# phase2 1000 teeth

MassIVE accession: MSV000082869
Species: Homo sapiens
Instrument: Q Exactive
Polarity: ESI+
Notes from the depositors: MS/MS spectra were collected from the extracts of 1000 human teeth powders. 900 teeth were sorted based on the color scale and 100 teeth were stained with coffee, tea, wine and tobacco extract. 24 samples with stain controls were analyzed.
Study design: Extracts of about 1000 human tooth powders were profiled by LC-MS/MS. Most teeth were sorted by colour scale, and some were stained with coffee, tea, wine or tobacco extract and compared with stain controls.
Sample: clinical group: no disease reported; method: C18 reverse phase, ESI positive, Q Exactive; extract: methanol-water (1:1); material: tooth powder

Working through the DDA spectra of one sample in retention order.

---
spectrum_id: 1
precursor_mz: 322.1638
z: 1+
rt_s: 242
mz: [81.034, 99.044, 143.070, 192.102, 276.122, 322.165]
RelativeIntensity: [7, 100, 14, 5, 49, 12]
Ion formula probably C17H24NO5+.
Fragment ions: 81.034 C5H5O+; 99.044 C5H7O2+; 143.070 C7H11O3+; 192.102 C11H14NO2+; 276.122 C15H18NO4+ (loss of C2H6O); 322.165 precursor

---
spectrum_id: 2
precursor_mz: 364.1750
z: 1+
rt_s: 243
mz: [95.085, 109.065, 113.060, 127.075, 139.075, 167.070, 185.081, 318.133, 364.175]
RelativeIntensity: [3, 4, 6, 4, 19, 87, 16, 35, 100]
The ion is C19H26NO6+. Class: Benzene and substituted derivatives.
Fragment ions: 109.065 C7H9O+; 113.060 C6H9O2+; 127.075 C7H11O2+; 139.075 C8H11O2+; 167.070 C9H11O3+; 185.081 C9H13O4+; 318.133 C17H20NO5+ (loss of C2H6O); 364.175 precursor

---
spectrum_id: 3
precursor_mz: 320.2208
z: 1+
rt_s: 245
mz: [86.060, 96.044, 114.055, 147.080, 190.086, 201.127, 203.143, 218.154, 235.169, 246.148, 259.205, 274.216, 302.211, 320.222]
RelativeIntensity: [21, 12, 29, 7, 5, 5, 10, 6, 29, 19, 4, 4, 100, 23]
Likely formula C19H29NO3 ([M+H]+, ion C19H30NO3+).
Ranked candidates for C19H29NO3 [M+H]+: CC(C)(C)c1cc(C(O)C2CCNC2=O)cc(C(C)(C)C)c1O (in silico) (19%); CC(C)(C)c1cc(C2CCNC2C(=O)O)cc(C(C)(C)C)c1O (5%); not listed (76%)
Fragment ions: 86.060 C4H8NO+; 96.044 C5H6NO+; 114.055 C5H8NO2+; 147.080 C10H11O+; 190.086 C11H12NO2+; 201.127 C14H17O+; 203.143 C14H19O+; 218.154 C14H20NO+; 235.169 C15H23O2+ (loss of C4H7NO); 246.148 C15H20NO2+ (loss of C4H10O); 259.205 C18H27O+ (loss of CH3NO2); 302.211 C19H28NO2+ (loss of H2O); 320.222 precursor

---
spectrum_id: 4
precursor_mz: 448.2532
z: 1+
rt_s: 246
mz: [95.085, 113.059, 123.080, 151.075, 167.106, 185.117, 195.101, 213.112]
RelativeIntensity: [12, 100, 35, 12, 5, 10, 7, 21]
Likely formula C21H34O9 ([M+NH4]+, ion C21H38NO9+). Class: Carboxylic acids and derivatives.
Fragment ions: 95.085 C7H11+; 113.059 C6H9O2+; 123.080 C8H11O+; 151.075 C9H11O2+; 167.106 C10H15O2+; 185.117 C10H17O3+; 195.101 C11H15O3+; 213.112 C11H17O4+

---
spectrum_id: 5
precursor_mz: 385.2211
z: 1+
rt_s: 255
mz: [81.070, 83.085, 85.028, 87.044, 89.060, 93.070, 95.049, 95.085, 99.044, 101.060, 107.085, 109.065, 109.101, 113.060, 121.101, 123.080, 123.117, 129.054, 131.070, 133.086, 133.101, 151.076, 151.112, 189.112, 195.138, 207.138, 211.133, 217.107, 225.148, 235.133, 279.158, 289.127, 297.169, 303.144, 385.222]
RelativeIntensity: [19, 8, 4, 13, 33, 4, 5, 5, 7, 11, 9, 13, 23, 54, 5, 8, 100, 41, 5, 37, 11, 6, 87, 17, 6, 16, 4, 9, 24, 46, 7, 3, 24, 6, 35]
Ion formula probably C20H33O7+.
Fragment ions: 81.070 C6H9+; 83.085 C6H11+; 87.044 C4H7O2+; 89.060 C4H9O2+; 95.049 C6H7O+; 95.085 C7H11+; 99.044 C5H7O2+; 101.060 C5H9O2+; 107.085 C8H11+; 109.065 C7H9O+; 109.101 C8H13+; 113.060 C6H9O2+; 121.101 C9H13+; 123.080 C8H11O+; 123.117 C9H15+; 129.054 C6H9O3+; 131.070 C6H11O3+; 133.086 C6H13O3+; 133.101 C10H13+; 151.112 C10H15O+; 189.112 C9H17O4+; 195.138 C12H19O2+; 207.138 C13H19O2+; 211.133 C12H19O3+; 217.107 C10H17O5+; 225.148 C13H21O3+; 235.133 C14H19O3+; 279.158 C16H23O4+; 297.169 C16H25O5+ (loss of C4H8O2); 303.144 C14H23O7+ (loss of C6H10); 385.222 precursor

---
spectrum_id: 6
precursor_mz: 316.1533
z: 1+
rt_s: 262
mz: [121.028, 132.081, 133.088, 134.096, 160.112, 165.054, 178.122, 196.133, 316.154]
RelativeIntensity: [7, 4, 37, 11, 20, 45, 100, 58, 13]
Likely formula C18H21NO4 ([M+H]+, ion C18H22NO4+). Class: Benzene and substituted derivatives.
Ranked candidates for C18H21NO4 [M+H]+: Cc1ccc(N(CCO)CCOC(=O)c2ccccc2O)cc1 (in silico) (9%); Cc1cccc(N(CCO)CCOC(=O)c2ccccc2O)c1 (in silico) (4%); not listed (87%)
Fragment ions: 121.028 C7H5O2+; 132.081 C9H10N+; 134.096 C9H12N+; 160.112 C11H14N+; 165.054 C9H9O3+; 178.122 C11H16NO+; 196.133 C11H18NO2+; 316.154 precursor

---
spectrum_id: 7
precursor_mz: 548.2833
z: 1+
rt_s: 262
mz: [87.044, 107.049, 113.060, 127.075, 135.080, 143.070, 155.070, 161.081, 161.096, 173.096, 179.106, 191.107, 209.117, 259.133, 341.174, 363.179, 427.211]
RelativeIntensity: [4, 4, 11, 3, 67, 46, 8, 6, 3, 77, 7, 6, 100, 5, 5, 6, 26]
Likely formula C29H38O9 ([M+NH4]+, ion C29H42NO9+). Class: Benzene and substituted derivatives.
Ranked candidates for C29H38O9 [M+NH4]+: C=C(C)C(=O)OCC(O)COc1ccc(C(C)(C)c2ccc(OCC(O)COC(=O)C(C)CO)cc2)cc1 (in silico) (19%); not listed (81%)
Fragment ions: 107.049 C7H7O+; 113.060 C6H9O2+; 135.080 C9H11O+; 143.070 C7H11O3+; 155.070 C8H11O3+; 161.081 C7H13O4+; 173.096 C12H13O+; 179.106 C11H15O2+; 191.107 C12H15O2+; 209.117 C12H17O3+; 259.133 C16H19O3+; 341.174 C21H25O4+; 363.179 C20H27O6+; 427.211 C25H31O6+

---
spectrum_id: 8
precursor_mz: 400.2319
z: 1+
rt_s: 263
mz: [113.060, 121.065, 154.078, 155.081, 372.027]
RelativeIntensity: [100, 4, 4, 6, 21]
Likely formula C20H30O7 ([M+NH4]+, ion C20H34NO7+). Class: Phenol ethers.
Ranked candidates for C20H30O7 [M+NH4]+: C=C(C)C(=O)OCCOCCOCCOCCOCCOc1ccccc1 (47%); not listed (53%)
Fragment ions: 113.060 C6H9O2+; 121.065 C8H9O+
